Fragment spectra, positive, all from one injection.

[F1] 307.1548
m/z 173.0962 = 38 C12H13O+; 187.0756 = 34 C12H11O2+; 187.1120 = 53 C13H15O+; 201.1276 = 37 C14H17O+; 215.1072 = 38 C14H15O2+ loss of C3H8O3; 229.1226 = 61 C15H17O2+ loss of C2H6O3; 233.1173 = 38 C14H17O3+ loss of C3H6O2; 247.0971 = 53 C14H15O4+ loss of C3H8O; 247.1334 = 55 C15H19O3+ loss of C2H4O2; 261.1483 = 36 C16H21O3+ loss of CH2O2; 275.1284 = 47 C16H19O4+ loss of CH4O; 289.1436 = 40 C17H21O4+ loss of H2O; 289.1802 = 37; 307.1541 = 100 precursor.
Annotation?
Composition C17H23O5+; not identified further. Elutes at 4.4 min.

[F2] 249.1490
m/z 107.0860 = 16 C8H11+; 119.0859 = 18 C9H11+; 133.1015 = 16 C10H13+; 145.1014 = 17 C11H13+; 147.0807 = 18 C10H11O+; 161.0963 = 32 C11H13O+ loss of C4H8O2; 161.1326 = 14 C12H17+ loss of C3H4O3; 175.1121 = 17 C12H15O+ loss of C3H6O2; 189.0912 = 32 C12H13O2+ loss of C3H8O; 189.1275 = 28 C13H17O+ loss of C2H4O2; 203.1072 = 15 C13H15O2+ loss of C2H6O; 203.1433 = 28 C14H19O+ loss of CH2O2; 231.1382 = 56 C15H19O2+ loss of H2O; 249.1491 = 100 precursor.
What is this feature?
Composition C15H21O3+; not identified further. Class: Prenol lipids. Elutes at 4.4 min.

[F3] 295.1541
m/z 157.1012 = 44 C12H13+; 161.0961 = 45 C11H13O+; 175.0759 = 51 C11H11O2+; 175.1119 = 63 C12H15O+; 189.1277 = 44 C13H17O+; 203.1069 = 79 C13H15O2+ loss of C3H8O3; 217.1225 = 100 C14H17O2+ loss of C2H6O3; 221.1167 = 51 C13H17O3+ loss of C3H6O2; 235.0968 = 51 C13H15O4+ loss of C3H8O; 235.1330 = 72 C14H19O3+ loss of C2H4O2; 245.1172 = 49 C15H17O3+ loss of CH6O2; 263.1286 = 69 C15H19O4+ loss of CH4O; 277.1442 = 51 C16H21O4+ loss of H2O; 295.1545 = 67 precursor.
Identity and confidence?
Composition C16H23O5+; not identified further. Elutes at 4.4 min.

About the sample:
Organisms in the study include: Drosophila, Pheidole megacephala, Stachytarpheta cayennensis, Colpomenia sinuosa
Instrument: Q Exactive
Latitude and longitude as deposited: 21.64 N, 158.06 W
Method: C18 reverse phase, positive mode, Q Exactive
Extract: methanol (100%)
Material: seawater dissolved organic matter
Study: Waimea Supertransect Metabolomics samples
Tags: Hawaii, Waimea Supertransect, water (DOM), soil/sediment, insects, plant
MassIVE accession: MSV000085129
